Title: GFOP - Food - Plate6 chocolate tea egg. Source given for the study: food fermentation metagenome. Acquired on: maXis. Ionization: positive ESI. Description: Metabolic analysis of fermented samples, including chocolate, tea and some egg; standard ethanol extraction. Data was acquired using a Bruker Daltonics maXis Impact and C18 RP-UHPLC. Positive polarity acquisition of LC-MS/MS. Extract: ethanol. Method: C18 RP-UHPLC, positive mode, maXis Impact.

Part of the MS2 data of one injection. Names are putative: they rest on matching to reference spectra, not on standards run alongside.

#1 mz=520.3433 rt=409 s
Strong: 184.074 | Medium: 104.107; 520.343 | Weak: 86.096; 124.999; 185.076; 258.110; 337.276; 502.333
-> Fragments are those of a lysophosphatidylcholine. Mass fits LPC 18:2, C26H50NO7P, as [M+H]+.
Assigned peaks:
520.343 C26H51NO7P+ (precursor)
502.333 C26H49NO6P+ (H2O lost)
124.999 C2H6O4P+
104.107 C5H14NO+
86.096 C5H12N+

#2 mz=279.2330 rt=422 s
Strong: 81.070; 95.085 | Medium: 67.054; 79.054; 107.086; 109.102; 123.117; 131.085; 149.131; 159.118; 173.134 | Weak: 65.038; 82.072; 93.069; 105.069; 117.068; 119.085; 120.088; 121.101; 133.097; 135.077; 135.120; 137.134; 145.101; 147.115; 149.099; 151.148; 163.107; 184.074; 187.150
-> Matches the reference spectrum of FA 18:3: C18H30O2, ion [M+H]+. Class: fatty acid.
Assigned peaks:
151.148 C11H19+ (C7H12O2 lost)
149.131 C11H17+ (C7H14O2 lost)
147.115 C11H15+ (C7H16O2 lost)
145.101 C11H13+ (C7H18O2 lost)
137.134 C10H17+ (C8H14O2 lost)
131.085 C10H11+ (C8H20O2 lost)
123.117 C9H15+ (C9H16O2 lost)
121.101 C9H13+ (C9H18O2 lost)
119.085 C9H11+ (C9H20O2 lost)
117.068 C9H9+ (C9H22O2 lost)
109.102 C8H13+ (C10H18O2 lost)
107.086 C8H11+ (C10H20O2 lost)
105.069 C8H9+ (C10H22O2 lost)
95.085 C7H11+ (C11H20O2 lost)
93.069 C7H9+ (C11H22O2 lost)
81.070 C6H9+ (C12H22O2 lost)
79.054 C6H7+
67.054 C5H7+

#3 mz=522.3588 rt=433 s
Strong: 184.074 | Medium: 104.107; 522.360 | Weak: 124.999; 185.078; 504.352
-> Lipid: LPC 18:1 (C26H52NO7P, [M+H]+).
Assigned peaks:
522.360 C26H53NO7P+ (precursor)
124.999 C2H6O4P+
104.107 C5H14NO+

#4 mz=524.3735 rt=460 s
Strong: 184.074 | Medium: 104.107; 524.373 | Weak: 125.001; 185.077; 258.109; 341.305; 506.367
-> LPC 18:0, C26H54NO7P, [M+H]+; lysophosphatidylcholine by its class-specific fragments. The spectrum gives chain length, not branching or attachment site.
Assigned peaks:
524.373 C26H55NO7P+ (precursor)
341.305 C21H41O3+ (C5H14NO4P lost)
125.001 C2H6O4P+
104.107 C5H14NO+

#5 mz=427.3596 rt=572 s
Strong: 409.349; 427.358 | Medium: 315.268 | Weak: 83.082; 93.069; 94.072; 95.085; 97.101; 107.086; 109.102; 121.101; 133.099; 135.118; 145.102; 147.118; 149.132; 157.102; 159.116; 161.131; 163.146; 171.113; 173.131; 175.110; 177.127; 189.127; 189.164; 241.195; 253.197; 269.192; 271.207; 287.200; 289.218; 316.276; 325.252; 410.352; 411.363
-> Ion formula probably C29H47O2+. Class: Steroids and steroid derivatives. (p = 0.80).
Assigned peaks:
427.358 C29H47O2+ (precursor)
409.349 C29H45O+ (H2O lost)
325.252 C23H33O+ (C6H14O lost)
315.268 C22H35O+ (C7H12O lost)
289.218 C19H29O2+ (C10H18 lost)
287.200 C19H27O2+ (C10H20 lost)
271.207 C19H27O+ (C10H20O lost)
269.192 C19H25O+ (C10H22O lost)
253.197 C19H25+ (C10H22O2 lost)
241.195 C18H25+ (C11H22O2 lost)
189.164 C14H21+
189.127 C13H17O+
177.127 C12H17O+
175.110 C12H15O+
173.131 C13H17+
163.146 C12H19+
161.131 C12H17+
159.116 C12H15+
157.102 C12H13+
149.132 C11H17+
147.118 C11H15+
145.102 C11H13+
135.118 C10H15+
133.099 C10H13+
121.101 C9H13+
109.102 C8H13+
107.086 C8H11+
97.101 C7H13+
95.085 C7H11+
93.069 C7H9+

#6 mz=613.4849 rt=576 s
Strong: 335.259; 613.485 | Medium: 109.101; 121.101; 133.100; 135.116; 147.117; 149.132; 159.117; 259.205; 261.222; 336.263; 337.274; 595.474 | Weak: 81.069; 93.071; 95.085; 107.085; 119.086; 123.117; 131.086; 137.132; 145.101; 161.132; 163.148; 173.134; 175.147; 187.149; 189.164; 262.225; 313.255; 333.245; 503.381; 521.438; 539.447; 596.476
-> Ion C39H65O5+, likely [M+H]+ of C39H64O5; structure open. Class: Glycerolipids. (p = 0.94).
Assigned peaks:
613.485 C39H65O5+ (precursor)
595.474 C39H63O4+ (H2O lost)
539.447 C36H59O3+ (C3H6O2 lost)
521.438 C36H57O2+ (C3H8O3 lost)
337.274 C21H37O3+
335.259 C21H35O3+
333.245 C21H33O3+
313.255 C22H33O+
261.222 C18H29O+
259.205 C18H27O+
189.164 C14H21+
187.149 C14H19+
175.147 C13H19+
173.134 C13H17+
163.148 C12H19+
161.132 C12H17+
159.117 C12H15+
149.132 C11H17+
147.117 C11H15+
145.101 C11H13+
137.132 C10H17+
135.116 C10H15+
133.100 C10H13+
131.086 C10H11+
123.117 C9H15+
121.101 C9H13+
119.086 C9H11+
109.101 C8H13+
107.085 C8H11+
95.085 C7H11+
93.071 C7H9+
81.069 C6H9+

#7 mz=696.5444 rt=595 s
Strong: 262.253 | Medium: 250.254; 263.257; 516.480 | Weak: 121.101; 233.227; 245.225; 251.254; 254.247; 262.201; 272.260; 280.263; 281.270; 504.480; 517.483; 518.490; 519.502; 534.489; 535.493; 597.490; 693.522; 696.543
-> Ion C40H74NO8+, likely [M+H]+ of C40H73NO8; structure open. Class: Sphingolipids. (p = 0.98).
Assigned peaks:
696.543 C40H74NO8+ (precursor)
597.490 C39H65O4+ (CH9NO4 lost)
534.489 C34H64NO3+ (C6H10O5 lost)
518.490 C34H64NO2+ (C6H10O6 lost)
516.480 C34H62NO2+ (C6H12O6 lost)
280.263 C18H34NO+
272.260 C16H34NO2+
262.253 C18H32N+
250.254 C17H32N+
233.227 C17H29+

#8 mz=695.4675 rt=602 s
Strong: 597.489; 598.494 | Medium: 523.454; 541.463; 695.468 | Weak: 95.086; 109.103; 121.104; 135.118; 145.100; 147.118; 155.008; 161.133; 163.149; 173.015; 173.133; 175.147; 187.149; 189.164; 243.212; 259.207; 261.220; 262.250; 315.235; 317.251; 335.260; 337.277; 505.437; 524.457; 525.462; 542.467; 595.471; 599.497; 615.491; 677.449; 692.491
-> Ion C39H68O8P+, likely [M+H]+ of C39H67O8P; structure open. Class: Glycerophospholipids. (p = 0.93).
Assigned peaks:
695.468 C39H68O8P+ (precursor)
597.489 C39H65O4+ (H3PO4 lost)
595.471 C39H63O4+ (H5O4P lost)
541.463 C36H61O3+ (C3H7O5P lost)
335.260 C21H35O3+
261.220 C18H29O+
243.212 C18H27+
189.164 C14H21+
155.008 C3H8O5P+

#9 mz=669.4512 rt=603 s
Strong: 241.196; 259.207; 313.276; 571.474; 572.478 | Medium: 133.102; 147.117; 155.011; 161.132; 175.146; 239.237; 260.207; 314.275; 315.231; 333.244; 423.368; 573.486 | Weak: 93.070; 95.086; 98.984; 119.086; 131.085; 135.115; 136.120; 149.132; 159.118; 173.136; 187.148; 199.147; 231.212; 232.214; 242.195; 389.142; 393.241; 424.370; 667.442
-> Ion C37H66O8P+, likely [M+H]+ of C37H65O8P; structure open. Class: Glycerophospholipids. (p = 0.98).
Assigned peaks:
573.486 C37H65O4+ (HO4P lost)
571.474 C37H63O4+ (H3PO4 lost)
393.241 C19H38O6P+
333.244 C21H33O3+
315.231 C21H31O2+
313.276 C19H37O3+
259.207 C18H27O+
241.196 C18H25+
239.237 C16H31O+
231.212 C17H27+
199.147 C15H19+
187.148 C14H19+
175.146 C13H19+
161.132 C12H17+
159.118 C12H15+
149.132 C11H17+
147.117 C11H15+
135.115 C10H15+
133.102 C10H13+
131.085 C10H11+
119.086 C9H11+
98.984 H4O4P+
95.086 C7H11+
93.070 C7H9+

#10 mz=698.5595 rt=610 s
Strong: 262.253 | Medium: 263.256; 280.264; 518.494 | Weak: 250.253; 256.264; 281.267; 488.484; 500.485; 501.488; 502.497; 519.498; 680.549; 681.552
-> Ion C40H76NO8+, likely [M+H]+ of C40H75NO8; structure open. Class: Sphingolipids. (p = 0.99).
Assigned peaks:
680.549 C40H74NO7+ (H2O lost)
518.494 C34H64NO2+ (C6H12O6 lost)
500.485 C34H62NO+ (C6H14O7 lost)
280.264 C18H34NO+
262.253 C18H32N+
250.253 C17H32N+

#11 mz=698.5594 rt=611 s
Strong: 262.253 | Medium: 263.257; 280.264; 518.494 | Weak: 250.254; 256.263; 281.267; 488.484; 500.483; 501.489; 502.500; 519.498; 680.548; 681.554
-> Ion C40H76NO8+, likely [M+H]+ of C40H75NO8; structure open. Class: Sphingolipids. (p = 0.99).
Assigned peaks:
680.548 C40H74NO7+ (H2O lost)
518.494 C34H64NO2+ (C6H12O6 lost)
500.483 C34H62NO+ (C6H14O7 lost)
280.264 C18H34NO+
262.253 C18H32N+
250.254 C17H32N+

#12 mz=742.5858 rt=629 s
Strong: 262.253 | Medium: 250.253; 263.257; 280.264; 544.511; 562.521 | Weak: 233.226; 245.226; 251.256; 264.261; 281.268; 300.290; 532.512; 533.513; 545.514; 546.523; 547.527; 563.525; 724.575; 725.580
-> Ion C42H80NO9+, likely [M+H]+ of C42H79NO9; structure open. Class: Sphingolipids. (p = 1.00).
Assigned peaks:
724.575 C42H78NO8+ (H2O lost)
562.521 C36H68NO3+ (C6H12O6 lost)
546.523 C36H68NO2+ (C6H12O7 lost)
544.511 C36H66NO2+ (C6H14O7 lost)
532.512 C35H66NO2+
300.290 C18H38NO2+
280.264 C18H34NO+
262.253 C18H32N+
250.253 C17H32N+

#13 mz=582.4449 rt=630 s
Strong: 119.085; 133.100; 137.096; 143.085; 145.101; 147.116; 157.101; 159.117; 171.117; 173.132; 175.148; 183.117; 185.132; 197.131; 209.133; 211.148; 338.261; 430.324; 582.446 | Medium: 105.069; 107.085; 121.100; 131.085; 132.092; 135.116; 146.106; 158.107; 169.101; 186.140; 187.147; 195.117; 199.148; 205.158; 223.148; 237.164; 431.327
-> No annotation.

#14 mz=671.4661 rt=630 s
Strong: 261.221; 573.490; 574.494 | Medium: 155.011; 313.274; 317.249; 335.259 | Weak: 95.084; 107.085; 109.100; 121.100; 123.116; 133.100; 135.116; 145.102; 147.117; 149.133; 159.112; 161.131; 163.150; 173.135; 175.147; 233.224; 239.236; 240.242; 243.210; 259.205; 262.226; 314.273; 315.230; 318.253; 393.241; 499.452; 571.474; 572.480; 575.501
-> Ion C37H68O8P+, likely [M+H]+ of C37H67O8P; structure open. Class: Glycerophospholipids. (p = 0.96).
Assigned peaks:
575.501 C37H67O4+ (HO4P lost)
573.490 C37H65O4+ (H3PO4 lost)
571.474 C37H63O4+ (H5O4P lost)
393.241 C19H38O6P+
335.259 C21H35O3+
317.249 C21H33O2+
315.230 C21H31O2+
313.274 C19H37O3+
261.221 C18H29O+
259.205 C18H27O+
243.210 C18H27+
239.236 C16H31O+
161.131 C12H17+
149.133 C11H17+
121.100 C9H13+

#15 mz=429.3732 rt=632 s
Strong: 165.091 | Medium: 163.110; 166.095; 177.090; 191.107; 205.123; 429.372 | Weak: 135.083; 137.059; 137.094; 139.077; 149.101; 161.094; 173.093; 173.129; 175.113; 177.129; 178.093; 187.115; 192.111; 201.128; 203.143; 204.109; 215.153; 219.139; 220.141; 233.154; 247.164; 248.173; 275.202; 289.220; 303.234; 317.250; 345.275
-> Composition C29H49O2+; not identified further. Class: Prenol lipids. (p = 0.99).
Possible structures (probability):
Cc1c(C)c2c(c(C)c1O)C=CC(C)(CCCC(C)CCCC(C)CCCC(C)C)O2 as [M+H]+: 0.12
Tocopherylquinone, CC1=C(C)C(=O)C(CCC(C)(O)CCCC(C)CCCC(C)CCCC(C)C)=C(C)C1=O as [M+H-H2O]+: 0.09
Cc1c(C)c2c(c(C)c1O)CCC(C)(CCCC(C)CCCC(C)CCCC(C)(C)O)O2 as [M+H-H2O]+: 0.04
13-hydroxy-alpha-tocopherol, Cc1c(C)c2c(c(C)c1O)CCC(C)(CCCC(C)CCCC(C)CCCC(C)CO)O2 as [M+H-H2O]+: 0.03
none of these: 0.72
Assigned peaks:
429.372 C29H49O2+ (precursor)
233.154 C15H21O2+ (C14H28 lost)
219.139 C14H19O2+
205.123 C13H17O2+
201.128 C14H17O+
191.107 C12H15O2+
177.090 C11H13O2+
175.113 C12H15O+
165.091 C10H13O2+
163.110 C11H15O+
137.094 C9H13O+

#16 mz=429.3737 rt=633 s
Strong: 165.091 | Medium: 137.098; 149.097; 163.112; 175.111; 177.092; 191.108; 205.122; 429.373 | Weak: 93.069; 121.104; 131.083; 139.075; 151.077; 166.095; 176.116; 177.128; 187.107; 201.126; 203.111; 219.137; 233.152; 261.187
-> Composition C29H49O2+; not identified further. Class: Prenol lipids. (p = 0.98).
Possible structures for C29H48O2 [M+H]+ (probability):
Cc1c(C)c2c(c(C)c1O)CCC(C)(C=CCC(C)CCCC(C)CCCC(C)C)O2: 0.26
none of these: 0.74
Assigned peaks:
429.373 C29H49O2+ (precursor)
261.187 C17H25O2+ (C12H24 lost)
233.152 C15H21O2+ (C14H28 lost)
219.137 C14H19O2+
205.122 C13H17O2+
201.126 C14H17O+
191.108 C12H15O2+
177.128 C12H17O+
177.092 C11H13O2+
175.111 C12H15O+
165.091 C10H13O2+
163.112 C11H15O+
149.097 C10H13O+
139.075 C8H11O2+
131.083 C10H11+
93.069 C7H9+

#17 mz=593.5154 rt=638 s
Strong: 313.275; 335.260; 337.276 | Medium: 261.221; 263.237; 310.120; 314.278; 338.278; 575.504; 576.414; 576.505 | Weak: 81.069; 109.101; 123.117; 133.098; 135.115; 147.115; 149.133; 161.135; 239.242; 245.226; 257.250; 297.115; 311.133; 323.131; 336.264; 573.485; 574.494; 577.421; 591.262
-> Ion C37H69O5+, likely [M+H]+ of C37H68O5; structure open. Class: Glycerolipids. (p = 0.94).
Assigned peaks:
575.504 C37H67O4+ (H2O lost)
337.276 C21H37O3+
335.260 C21H35O3+
313.275 C19H37O3+
263.237 C18H31O+
261.221 C18H29O+
257.250 C16H33O2+
245.226 C18H29+
149.133 C11H17+
147.115 C11H15+
135.115 C10H15+
123.117 C9H15+
109.101 C8H13+
81.069 C6H9+

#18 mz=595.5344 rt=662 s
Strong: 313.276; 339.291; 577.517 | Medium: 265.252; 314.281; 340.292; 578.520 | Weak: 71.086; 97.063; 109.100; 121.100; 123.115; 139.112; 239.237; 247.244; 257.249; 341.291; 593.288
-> Ion formula probably C37H71O5+.
Assigned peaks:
577.517 C37H69O4+ (H2O lost)
339.291 C21H39O3+
313.276 C19H37O3+
265.252 C18H33O+
257.249 C16H33O2+
247.244 C18H31+
239.237 C16H31O+
139.112 C9H15O+
123.115 C9H15+
121.100 C9H13+
109.100 C8H13+
97.063 C6H9O+
71.086 C5H11+
